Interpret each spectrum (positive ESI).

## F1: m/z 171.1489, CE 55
(55.0551, 157) (C4H7+)
(58.0659, 1000) (C3H8N+)
(59.0499, 42) (C3H7O+)
(72.0451, 111) (C3H6NO+ loss of C6H13N)
(79.0546, 39)
(81.0579, 53)
(81.0704, 33)
(82.0656, 63) (C5H8N+ loss of C4H11NO)
(89.0714, 31)
(96.0811, 114) (C6H10N+ loss of C3H9NO)
(122.0964, 46) (C8H12N+ loss of CH7NO)
(154.1222, 93) (C9H16NO+ loss of NH3)
(171.1488, 94) (precursor)
Interpretation: Likely formula C9H18N2O ([M+H]+, ion C9H19N2O+). tR 66 s.
Ranked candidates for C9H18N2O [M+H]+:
- CC1(C)CC(=NO)CC(C)(C)N1 38%
- other 62%

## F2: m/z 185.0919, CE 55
(60.0452, 292) (C2H6NO+)
(70.0658, 1000) (C4H8N+)
(71.0691, 33)
(98.0604, 59) (C5H8NO+ loss of C3H5NO2)
(139.0864, 63) (C7H11N2O+ loss of CH2O2)
(157.0970, 38)
(185.0918, 41) (precursor)
Interpretation: Ion formula C8H13N2O3+; adduct and structure open. Likely class: Carboxylic acids and derivatives. tR 67 s.
Ranked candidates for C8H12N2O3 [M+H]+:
- O=C1NC(CO)C(=O)N2CCCC12 47%
- other 53%

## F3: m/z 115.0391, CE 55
(55.0187, 1000) (C3H3O+ loss of C2H4O2)
(55.0550, 68)
(56.0139, 113)
(60.0088, 129)
(70.0294, 123)
(70.0658, 31)
(75.0267, 96)
(87.0445, 490) (C4H7O2+ loss of CO)
(88.0398, 188)
(93.0369, 136)
(115.0390, 137) (precursor)
Interpretation: Ion formula C5H7O3+; adduct and structure open. May be an in-source fragment. tR 68 s.

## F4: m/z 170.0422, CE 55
(55.0551, 196) (C4H7+)
(58.0659, 1000) (C3H8N+)
(72.0451, 154) (C3H6NO+ loss of C2H3NaO3)
(79.0548, 49)
(81.0578, 88)
(82.0657, 52)
(83.0860, 45)
(89.0714, 65)
(96.0813, 112)
(122.0964, 41)
(123.0790, 88)
(154.1227, 92)
Interpretation: Likely formula C5H9NO4 ([M+Na]+, ion C5H9NNaO4+). Another ion of the same compound would help confirm this. tR 68 s.

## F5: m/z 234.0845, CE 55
(70.0658, 334) (C4H8N+)
(81.0453, 37)
(82.0531, 203)
(83.0609, 65) (C4H7N2+)
(87.0445, 179) (C4H7O2+)
(110.0714, 1000) (C5H8N3+)
(162.1025, 116)
(166.0608, 43) (C7H8N3O2+ loss of C2H5NaO)
Interpretation: Likely formula C9H13N3O3 ([M+Na]+, ion C9H13N3NaO3+). Likely class: Carboxylic acids and derivatives. Another ion of the same compound would help confirm this. tR 69 s.

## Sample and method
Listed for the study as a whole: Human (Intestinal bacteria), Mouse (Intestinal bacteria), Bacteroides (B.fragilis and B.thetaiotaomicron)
MS platform: Thermo Q-Exactive HF
Preparation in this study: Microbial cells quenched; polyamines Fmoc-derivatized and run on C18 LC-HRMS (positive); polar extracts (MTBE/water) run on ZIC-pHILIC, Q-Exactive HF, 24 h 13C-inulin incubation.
Treatment: 13C-labelled inulin tracer
Method: Fmoc-derivatization-LC-HRMS
Time: 24 h
Material: culture medium supernatant
Data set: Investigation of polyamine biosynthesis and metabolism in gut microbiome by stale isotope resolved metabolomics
